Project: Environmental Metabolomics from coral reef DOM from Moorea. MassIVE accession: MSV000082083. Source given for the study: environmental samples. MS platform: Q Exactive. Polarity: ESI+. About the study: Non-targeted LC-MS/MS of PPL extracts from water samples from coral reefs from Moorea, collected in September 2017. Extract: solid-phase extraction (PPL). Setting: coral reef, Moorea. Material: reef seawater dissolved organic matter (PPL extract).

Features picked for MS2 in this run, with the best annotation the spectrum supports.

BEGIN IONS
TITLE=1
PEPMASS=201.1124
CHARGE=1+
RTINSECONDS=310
83.0493 24 C5H7O+
95.0855 3
97.0649 13 C6H9O+
111.0441 100 C6H7O2+
115.0754 48 C6H11O2+
129.0546 54 C6H9O3+
141.0910 3
143.0704 17 C7H11O3+
161.0810 11 C7H13O4+
169.0861 5 C9H13O3+
201.1122 40 precursor
END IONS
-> Ion formula C10H17O4+; adduct and structure open. Estimated probability 1.00.

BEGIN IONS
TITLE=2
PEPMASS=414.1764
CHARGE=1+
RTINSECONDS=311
87.0443 18 C4H7O2+
89.0599 100 C4H9O2+
99.0442 24 C5H7O2+
117.0547 26 C5H9O3+
133.0861 57 C6H13O3+
177.1126 19 C8H17O4+
273.1125 15 C16H17O4+
287.1279 14 C17H19O4+
315.1226 14 C18H19O5+
319.1177 17 C17H19O6+
333.1332 22 C18H21O6+
351.1446 23 C18H23O7+
361.1279 23 C19H21O7+
361.1656 20
365.1233 15 C18H21O8+
379.1388 40 C19H23O8+
379.1774 17
397.1462 21
END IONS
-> C19H28NO9+; most likely C19H24O9 as [M+NH4]+. No structure assigned. Estimated probability 0.96.

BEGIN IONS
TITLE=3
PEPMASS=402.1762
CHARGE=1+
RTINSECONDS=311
247.0969 32
261.1126 42 C15H17O4+
275.1280 36 C16H19O4+
289.1075 49 C16H17O5+
293.1384 30 C16H21O5+
303.1225 36 C17H19O5+
307.1175 55 C16H19O6+
321.1333 75 C17H21O6+
321.1700 29
325.1285 32 C16H21O7+
335.1126 41 C17H19O7+
339.1440 59 C17H23O7+
349.1283 56 C18H21O7+
349.1654 37
353.1232 52 C17H21O8+
367.1388 100 C18H23O8+
367.1767 34
385.1469 39
END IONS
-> C18H28NO9+; most likely C18H24O9 as [M+NH4]+. No structure assigned. Estimated probability 0.99.

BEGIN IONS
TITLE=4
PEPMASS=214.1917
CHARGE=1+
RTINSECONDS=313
81.0701 1 C6H9+
85.0762 6 C4H9N2+
95.0856 1 C7H11+
112.0870 1 C5H10N3+
152.1437 1 C10H18N+
154.1592 13 C10H20N+
155.1432 1 C10H19O+
167.1544 3 C10H19N2+
169.1699 1 C10H21N2+
179.1544 2 C11H19N2+
196.1810 11 C11H22N3+
214.1916 100 precursor
END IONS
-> Ion formula C11H24N3O+; adduct and structure open. Estimated probability 0.98.

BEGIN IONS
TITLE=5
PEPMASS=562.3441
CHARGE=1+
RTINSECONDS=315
79.0545 3
87.0443 91 C4H7O2+
89.0599 69 C4H9O2+
95.0493 3
99.0442 100 C5H7O2+
103.0393 13 C4H7O3+
109.0648 4
117.0549 22 C5H9O3+
131.0706 50 C6H11O3+
133.0862 49 C6H13O3+
147.0809 6 C10H11O+
159.0806 3
161.0811 6 C7H13O4+
167.0709 4
175.0972 12 C8H15O4+
177.1123 14 C8H17O4+
447.3466 3
509.2015 3
END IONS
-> C24H52NO13+; most likely C24H48O13 as [M+NH4]+. No structure assigned. Estimated probability 0.98.
Chance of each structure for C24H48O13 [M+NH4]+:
  COC(=O)CCOCCOCCOCCOCCOCCOCCOCCOCCOCCOCCO, p=47%
  not listed, p=53%

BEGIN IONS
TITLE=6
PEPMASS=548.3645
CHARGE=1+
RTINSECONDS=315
81.0702 13 C6H9+
87.0443 16 C4H7O2+
89.0599 100 C4H9O2+
99.0443 4
99.0806 22 C6H11O+
107.0705 3
117.0912 19 C6H13O2+
131.0705 4
133.0862 73 C6H13O3+
143.1070 17 C8H15O2+
161.1175 5 C8H17O3+
177.1125 17 C8H17O4+
187.1332 14 C10H19O3+
195.1230 3
231.1599 4 C12H23O4+
239.1493 4
447.3467 3
531.3374 12 C24H51O12+
END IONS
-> C24H54NO12+; most likely C24H50O12 as [M+NH4]+. No structure assigned. Estimated probability 0.99.

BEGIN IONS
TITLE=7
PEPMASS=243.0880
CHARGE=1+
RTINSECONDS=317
119.0855 1 C9H11+
121.1012 1
123.0806 1
125.0599 1
151.0756 1
165.0911 2
169.0863 1
172.0871 16 C10H10N3+
174.1027 1
183.1017 2
190.0980 1
193.1226 1
198.0662 2 C11H8N3O+
200.0821 3 C11H10N3O+
216.0771 15 C11H10N3O2+
218.0929 2
225.1481 1
243.0879 100 precursor
END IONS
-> lumichrome, Cc1cc2nc3[nH]c(=O)[nH]c(=O)c3nc2cc1C; C12H10N4O2, [M+H]+. No standard was run. Estimated probability 0.90.
Chance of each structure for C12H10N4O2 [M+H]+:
  lumichrome, Cc1cc2nc3[nH]c(=O)[nH]c(=O)c3nc2cc1C, p=90%
  not listed, p=10%

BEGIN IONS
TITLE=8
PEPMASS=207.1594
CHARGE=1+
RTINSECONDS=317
83.0858 6 C6H11+
89.0598 100 C4H9O2+
101.0962 13 C6H13O+
133.0861 14 C6H13O3+
151.0967 8 C6H15O4+
END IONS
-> Ion formula C10H23O4+; adduct and structure open. Likely class: Organooxygen compounds. Estimated probability 1.00.

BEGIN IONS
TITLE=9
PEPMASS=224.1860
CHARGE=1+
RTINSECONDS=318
83.0857 6 C6H11+
89.0598 100 C4H9O2+ (*CCOCCO)
101.0962 17 C6H13O+ (*CCOCCCC)
107.0704 4
133.0861 35
145.1225 16 C8H17O2+ (*CCOCCOCCCC)
151.0967 39 C6H15O4+ (*OCCOCCOCCO)
207.1594 39 C10H23O4+
END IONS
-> Triethylene glycol monobutyl ether, CCCCOCCOCCOCCO; C10H22O4, [M+NH4]+. No standard was run. Likely class: Organooxygen compounds. Estimated probability 0.96.
Chance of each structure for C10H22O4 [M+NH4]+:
  Triethylene glycol monobutyl ether, CCCCOCCOCCOCCO, p=96%
  not listed, p=4%

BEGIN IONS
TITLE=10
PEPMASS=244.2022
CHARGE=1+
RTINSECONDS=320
81.0702 2 C6H9+
83.0858 1 C6H11+
93.0700 3 C7H9+
95.0605 1 C5H7N2+
97.0762 18 C5H9N2+
99.0806 4
107.0857 2 C8H11+
149.1327 4 C11H17+
152.1436 2 C10H18N+
166.1593 4 C11H20N+
167.1433 4 C11H19O+
170.1542 6 C10H20NO+
184.1699 5 C11H22NO+
202.1804 4 C11H24NO2+
208.1811 3 C12H22N3+
209.1651 10 C12H21N2O+
226.1919 3 C12H24N3O+
244.2022 100 precursor
END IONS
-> C12H26N3O2+; most likely C12H25N3O2 as [M+H]+. No structure assigned. Estimated probability 0.83.
Chance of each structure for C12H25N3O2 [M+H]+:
  11-(diaminomethylideneamino)undecanoic acid, NC(N)=NCCCCCCCCCCC(=O)O, p=10%
  not listed, p=90%

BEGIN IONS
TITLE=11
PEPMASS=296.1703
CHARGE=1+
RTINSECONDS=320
101.0599 100 C5H9O2+
117.0548 56 C5H9O3+
129.0912 4 C7H13O2+
161.0811 15 C7H13O4+
END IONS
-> Ion formula C12H26NO7+; adduct and structure open. Estimated probability 0.94.

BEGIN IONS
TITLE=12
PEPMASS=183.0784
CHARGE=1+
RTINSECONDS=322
98.9842 100 H4O4P+
127.0155 40 C2H8O4P+
155.0469 13 C4H12O4P+
END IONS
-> Triethyl phosphate, CCOP(=O)(OCC)OCC; C6H15O4P, [M+H]+. No standard was run. Likely class: Organic phosphoric acids and derivatives. Estimated probability 0.98.
Chance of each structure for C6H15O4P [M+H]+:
  Triethyl phosphate, CCOP(=O)(OCC)OCC, p=98%
  not listed, p=2%

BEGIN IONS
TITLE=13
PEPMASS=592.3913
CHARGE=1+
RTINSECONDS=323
81.0701 12 C6H9+
87.0443 19 C4H7O2+
89.0599 100 C4H9O2+
99.0444 3
99.0806 25 C6H11O+
107.0704 4
117.0912 16 C6H13O2+
131.0705 4 C6H11O3+
133.0861 75 C6H13O3+
143.1070 15 C8H15O2+
177.1125 18 C8H17O4+
187.1331 12 C10H19O3+
221.1386 3
231.1594 3
239.1489 4 C10H23O6+
283.1753 3
447.3474 4
575.3655 12 C26H55O13+
END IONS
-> C26H58NO13+; most likely C26H54O13 as [M+NH4]+. No structure assigned. Likely class: Organooxygen compounds. Estimated probability 0.99.

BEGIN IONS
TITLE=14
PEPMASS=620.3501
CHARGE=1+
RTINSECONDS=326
83.0495 4
87.0443 26 C4H7O2+
89.0599 100 C4H9O2+
99.0442 88 C5H7O2+
101.0599 6 C5H9O2+
117.0548 86 C5H9O3+
127.0755 29 C7H11O2+
131.0706 6 C6H11O3+
133.0861 66 C6H13O3+
161.0810 13 C7H13O4+
175.0970 4
177.1125 17 C8H17O4+
447.3483 3
585.3494 13
END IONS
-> C26H54NO15+; most likely C26H50O15 as [M+NH4]+. No structure assigned. Likely class: Carboxylic acids and derivatives. Estimated probability 0.98.
Chance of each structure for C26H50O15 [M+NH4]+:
  O=C(O)CCOCCOCCOCCOCCOCCOCCOCCOCCOCCOCCOCCC(=O)O, p=46%
  COC(=O)COCCOCCOCCOCCOCCOCCOCCOCCOCCOCCOCC(=O)OC, p=3%
  not listed, p=51%

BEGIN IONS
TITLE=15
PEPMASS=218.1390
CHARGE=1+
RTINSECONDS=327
95.0856 9 C7H11+
123.0806 21 C8H11O+
141.0911 4 C8H13O2+
151.0756 100 C9H11O2+
155.1068 24 C9H15O2+
169.0862 11 C9H13O3+
183.1019 15 C10H15O3+
187.0968 9 C9H15O4+
201.1123 22 C10H17O4+
END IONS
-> Ion formula C10H20NO4+; adduct and structure open. Estimated probability 1.00.

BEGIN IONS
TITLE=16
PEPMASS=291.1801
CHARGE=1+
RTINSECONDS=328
83.0494 6 C5H7O+
101.0599 45 C5H9O2+
111.0442 51 C6H7O2+
129.0548 80 C6H9O3+
147.0654 100 C6H11O4+
201.1122 6 C10H17O4+
237.1488 5 C14H21O3+
END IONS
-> C14H27O6+; most likely C14H26O6 as [M+H]+. No structure assigned. Likely class: Fatty Acyls. Estimated probability 0.99.

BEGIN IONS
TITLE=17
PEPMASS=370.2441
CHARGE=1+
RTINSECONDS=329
83.0493 6 C5H7O+
89.0598 69 C4H9O2+
101.0598 15 C5H9O2+
115.0755 100 C6H11O2+
127.0754 64 C7H11O2+
133.0860 68 C6H13O3+
145.0860 4
177.1123 10 C8H17O4+
221.1387 6 C10H21O5+
321.1910 33 C15H29O7+
END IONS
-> C16H36NO8+; most likely C16H32O8 as [M+NH4]+. No structure assigned. Estimated probability 0.99.

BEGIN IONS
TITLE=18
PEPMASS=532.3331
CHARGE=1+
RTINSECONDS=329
87.0443 14 C4H7O2+
89.0599 61 C4H9O2+
101.0599 100 C5H9O2+
113.0599 14 C6H9O2+
131.0707 4
133.0862 44 C6H13O3+
152.1435 3
170.1542 12 C10H20NO+
177.1125 11 C8H17O4+
212.1762 34
483.2818 7 C22H43O11+
END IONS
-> C23H50NO12+; most likely C23H46O12 as [M+NH4]+. No structure assigned. Estimated probability 0.94.
Chance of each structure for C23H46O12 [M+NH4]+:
  COC(=O)CCCOCCOCCOCCOCCOCCOCCOCCOCCOCCO (in silico), p=4%
  CCOC(=O)CCOCCOCCOCCOCCOCCOCCOCCOCCOCCO, p=4%
  OCCOCCOCCOCCOCCOCCOCCOCCOCCOCCOCC1CO1, p=3%
  not listed, p=89%

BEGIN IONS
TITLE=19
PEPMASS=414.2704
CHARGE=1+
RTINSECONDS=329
87.0443 11 C4H7O2+
89.0599 61 C4H9O2+
99.0442 19 C5H7O2+
101.0599 14 C5H9O2+
115.0756 100 C6H11O2+
117.0548 30 C5H9O3+
133.0862 44 C6H13O3+
141.0912 12 C8H13O2+
177.1125 23 C8H17O4+
319.1181 11
333.1334 12
351.1446 12
361.1281 11
361.1661 14
365.2182 11 C17H33O8+
379.1389 20
379.1773 16
397.1451 12
END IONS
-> C18H40NO9+; most likely C18H36O9 as [M+NH4]+. No structure assigned. Estimated probability 0.94.
Chance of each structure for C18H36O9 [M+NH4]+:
  C=COCCOCCOCCOCCOCCOCCOCCOCCO, p=20%
  not listed, p=80%

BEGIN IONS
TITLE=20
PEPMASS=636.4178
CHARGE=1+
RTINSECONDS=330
81.0701 7 C6H9+
87.0443 15 C4H7O2+
89.0599 100 C4H9O2+
99.0806 25 C6H11O+
107.0706 3
113.0963 3
131.0705 4 C6H11O3+
133.0861 74 C6H13O3+
143.1070 9 C8H15O2+
170.1543 10 C10H20NO+
175.0972 3
177.1125 19 C8H17O4+
187.1330 7 C10H19O3+
212.1762 27
221.1389 4 C10H21O5+
239.1491 7 C10H23O6+
283.1754 6 C12H27O7+
619.3916 13 C28H59O14+
END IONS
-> C28H62NO14+; most likely C28H58O14 as [M+NH4]+. No structure assigned. Estimated probability 0.98.
